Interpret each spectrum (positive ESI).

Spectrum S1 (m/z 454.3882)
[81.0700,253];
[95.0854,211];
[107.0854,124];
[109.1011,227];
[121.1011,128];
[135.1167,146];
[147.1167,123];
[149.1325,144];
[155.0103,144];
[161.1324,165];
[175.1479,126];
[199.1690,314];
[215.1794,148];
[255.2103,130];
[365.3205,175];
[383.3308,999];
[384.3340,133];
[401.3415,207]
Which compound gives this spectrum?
C27H52NO4+; most likely C27H48O4 as [M+NH4]+. No structure assigned. Likely class: Steroids and steroid derivatives. Estimated probability 0.96. Eluted at 345 s.
Assigned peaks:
401.3415: C27H45O2+ loss of 2 H2O + NH3
383.3308: C27H43O+ loss of H9NO3
365.3205: C27H41+ loss of H11NO4
215.1794: C16H23+
199.1690: C12H23O2+
175.1479: C13H19+
161.1324: C12H17+
149.1325: C11H17+
147.1167: C11H15+
135.1167: C10H15+
109.1011: C8H13+
107.0854: C8H11+
95.0854: C7H11+
81.0700: C6H9+

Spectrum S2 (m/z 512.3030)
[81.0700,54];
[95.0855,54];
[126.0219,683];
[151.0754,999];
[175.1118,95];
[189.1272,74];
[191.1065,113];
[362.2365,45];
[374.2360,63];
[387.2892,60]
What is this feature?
C27H46NO6S+; most likely C27H45NO6S as [M+H]+. No structure assigned. Estimated probability 0.82. Eluted at 331 s.
Possible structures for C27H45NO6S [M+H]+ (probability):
0.17 Cc1c(O)cc2c(c1C)OC(C)(CCCC(C)CCCC(C)CCC(=O)NCCS(=O)(=O)O)CC2 (in silico)
0.83 not listed
Assigned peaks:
387.2892: C25H39O3+
374.2360: C19H36NO4S+
362.2365: C18H36NO4S+
191.1065: C12H15O2+
189.1272: C13H17O+
175.1118: C12H15O+
151.0754: C9H11O2+
126.0219: C2H8NO3S+
95.0855: C7H11+
81.0700: C6H9+

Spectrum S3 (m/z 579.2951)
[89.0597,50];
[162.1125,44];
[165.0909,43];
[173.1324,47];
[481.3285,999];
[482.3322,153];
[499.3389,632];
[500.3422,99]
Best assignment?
C29H48NaO8S+; most likely C29H48O8S as [M+Na]+. No structure assigned. Estimated probability 0.97. Eluted at 326 s.
Assigned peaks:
499.3389: C29H48NaO5+ loss of SO3
481.3285: C29H46NaO4+ loss of H2O4S
173.1324: C13H17+
165.0909: C10H13O2+

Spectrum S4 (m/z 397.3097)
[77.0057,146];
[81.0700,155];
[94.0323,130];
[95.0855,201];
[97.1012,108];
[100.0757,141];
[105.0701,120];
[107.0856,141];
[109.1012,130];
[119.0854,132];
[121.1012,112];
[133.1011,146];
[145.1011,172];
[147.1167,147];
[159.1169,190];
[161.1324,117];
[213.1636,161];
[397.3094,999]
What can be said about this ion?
Composition C27H41O2+; not identified further. Likely class: Steroids and steroid derivatives. Estimated probability 1.00. Eluted at 349 s.
Assigned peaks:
397.3094: C27H41O2+ precursor
213.1636: C16H21+
161.1324: C12H17+
159.1169: C12H15+
147.1167: C11H15+
145.1011: C11H13+
133.1011: C10H13+
119.0854: C9H11+
109.1012: C8H13+
107.0856: C8H11+
105.0701: C8H9+
97.1012: C7H13+
95.0855: C7H11+
81.0700: C6H9+

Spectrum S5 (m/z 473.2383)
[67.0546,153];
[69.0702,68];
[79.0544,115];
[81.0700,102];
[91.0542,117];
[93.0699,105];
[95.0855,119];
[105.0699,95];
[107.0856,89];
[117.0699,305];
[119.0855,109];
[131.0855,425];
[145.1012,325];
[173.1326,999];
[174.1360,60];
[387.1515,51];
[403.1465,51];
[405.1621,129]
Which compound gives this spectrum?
Composition C23H37O10+; not identified further. Estimated probability 0.99. Eluted at 323 s.
Assigned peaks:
173.1326: C13H17+
145.1012: C11H13+
131.0855: C10H11+
119.0855: C9H11+
117.0699: C9H9+
107.0856: C8H11+
105.0699: C8H9+
95.0855: C7H11+
93.0699: C7H9+
91.0542: C7H7+
81.0700: C6H9+
79.0544: C6H7+
69.0702: C5H9+
67.0546: C5H7+

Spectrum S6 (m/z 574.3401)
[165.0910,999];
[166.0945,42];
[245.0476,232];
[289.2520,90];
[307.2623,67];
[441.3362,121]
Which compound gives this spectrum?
C29H52NO8S+; most likely C29H48O8S as [M+NH4]+. No structure assigned. Likely class: Prenol lipids. Estimated probability 0.95. Eluted at 327 s.
Possible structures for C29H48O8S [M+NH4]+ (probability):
0.16 Cc1c(C)c2c(c(C)c1OS(=O)(=O)O)CCC(C)(CCCC(C)CCCC(C)(O)CCCC(C)C(=O)O)O2 (in silico)
0.84 not listed
Assigned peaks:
307.2623: C20H35O2+
289.2520: C20H33O+
245.0476: C10H13O5S+
165.0910: C10H13O2+

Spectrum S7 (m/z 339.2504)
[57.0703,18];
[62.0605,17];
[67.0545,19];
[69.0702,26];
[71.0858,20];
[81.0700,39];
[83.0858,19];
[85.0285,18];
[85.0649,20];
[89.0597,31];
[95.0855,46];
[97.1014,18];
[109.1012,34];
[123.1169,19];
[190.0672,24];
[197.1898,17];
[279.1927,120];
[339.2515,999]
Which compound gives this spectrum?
C18H36NaO4+; most likely C18H36O4 as [M+Na]+. No structure assigned. Estimated probability 0.93. Eluted at 349 s.
Assigned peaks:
339.2515: C18H36NaO4+ precursor
279.1927: C15H28NaO3+ loss of C3H8O
197.1898: C13H25O+
123.1169: C9H15+
109.1012: C8H13+
97.1014: C7H13+
95.0855: C7H11+
85.0649: C5H9O+
85.0285: C4H5O2+
83.0858: C6H11+
81.0700: C6H9+
71.0858: C5H11+
69.0702: C5H9+
67.0545: C5H7+
57.0703: C4H9+

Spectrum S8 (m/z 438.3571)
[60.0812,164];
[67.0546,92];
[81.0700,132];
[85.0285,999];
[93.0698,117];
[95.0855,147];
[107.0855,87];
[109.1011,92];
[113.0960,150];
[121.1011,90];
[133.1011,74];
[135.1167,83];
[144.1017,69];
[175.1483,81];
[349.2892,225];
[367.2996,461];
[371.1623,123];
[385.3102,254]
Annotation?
Composition C26H48NO4+; not identified further. Likely class: Steroids and steroid derivatives. Estimated probability 0.93. Eluted at 348 s.
Assigned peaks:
385.3102: C26H41O2+ loss of 2 H2O + NH3
367.2996: C26H39O+ loss of H9NO3
349.2892: C26H37+ loss of H11NO4
175.1483: C13H19+
135.1167: C10H15+
133.1011: C10H13+
113.0960: C7H13O+
109.1011: C8H13+
107.0855: C8H11+
95.0855: C7H11+
93.0698: C7H9+
85.0285: C4H5O2+
81.0700: C6H9+
67.0546: C5H7+

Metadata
Organism or sample type: Homo sapiens
Acquired on: Q Exactive
Study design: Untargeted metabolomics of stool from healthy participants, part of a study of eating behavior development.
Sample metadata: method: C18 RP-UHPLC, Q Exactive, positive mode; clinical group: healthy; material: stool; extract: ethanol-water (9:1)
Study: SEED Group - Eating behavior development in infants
Keywords: Metabolomics
